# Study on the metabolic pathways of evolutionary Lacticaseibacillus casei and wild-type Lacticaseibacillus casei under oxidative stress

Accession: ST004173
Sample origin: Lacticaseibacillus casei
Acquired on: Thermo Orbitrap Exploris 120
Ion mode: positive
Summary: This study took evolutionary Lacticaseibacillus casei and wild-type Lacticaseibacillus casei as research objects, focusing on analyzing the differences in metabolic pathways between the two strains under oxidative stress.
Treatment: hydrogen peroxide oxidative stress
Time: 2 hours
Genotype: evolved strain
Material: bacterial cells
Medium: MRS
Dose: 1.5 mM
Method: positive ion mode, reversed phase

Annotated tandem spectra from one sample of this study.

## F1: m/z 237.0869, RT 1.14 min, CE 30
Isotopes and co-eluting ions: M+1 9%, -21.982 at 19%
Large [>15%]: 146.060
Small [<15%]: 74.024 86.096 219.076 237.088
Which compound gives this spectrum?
Composition C11H13N2O4+; not identified further. Estimated probability 0.99.
Candidates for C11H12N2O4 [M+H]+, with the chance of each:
- 3-(3-hydroxy-2-oxo-2,3-dihydro-1H-indol-3-yl)-alanine, NC(CC1(O)C(=O)Nc2ccccc21)C(=O)O, p=34%
- O=C(O)C(Cc1c[nH]c2ccc(O)cc12)NO, p=6%
- Formylkynurenine, NC(CC(=O)c1ccccc1NC=O)C(=O)O, p=4%
- something else, p=56%
Assigned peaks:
- 74.024 = C2H4NO2+
- 146.060 = C9H8NO+ (loss of C2H5NO3)
- 237.088 = precursor

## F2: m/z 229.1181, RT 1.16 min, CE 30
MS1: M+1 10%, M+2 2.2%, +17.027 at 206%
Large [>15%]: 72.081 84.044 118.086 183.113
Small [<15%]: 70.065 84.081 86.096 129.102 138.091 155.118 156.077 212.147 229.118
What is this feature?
Composition C10H17N2O4+; not identified further. Class: Carboxylic acids and derivatives. Estimated probability 1.00.
Assigned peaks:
- 70.065 = C4H8N+
- 72.081 = C4H10N+
- 84.044 = C4H6NO+
- 86.096 = C5H12N+
- 118.086 = C5H12NO2+
- 138.091 = C8H12NO+ (loss of C2H5NO3)
- 155.118 = C8H15N2O+ (loss of C2H2O3)
- 183.113 = C9H15N2O2+ (loss of CH2O2)
- 229.118 = precursor

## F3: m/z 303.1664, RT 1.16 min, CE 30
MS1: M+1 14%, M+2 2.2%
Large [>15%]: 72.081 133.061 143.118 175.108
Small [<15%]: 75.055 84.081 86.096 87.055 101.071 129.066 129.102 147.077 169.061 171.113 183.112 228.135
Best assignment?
Likely formula C12H22N4O5 ([M+H]+, ion C12H23N4O5+). Estimated probability 1.00.
Assigned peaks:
- 72.081 = C4H10N+
- 75.055 = C2H7N2O+
- 86.096 = C5H12N+
- 87.055 = C3H7N2O+
- 101.071 = C4H9N2O+
- 129.066 = C5H9N2O2+
- 129.102 = C6H13N2O+
- 133.061 = C4H9N2O3+
- 143.118 = C7H15N2O+
- 171.113 = C8H15N2O2+
- 175.108 = C7H15N2O3+
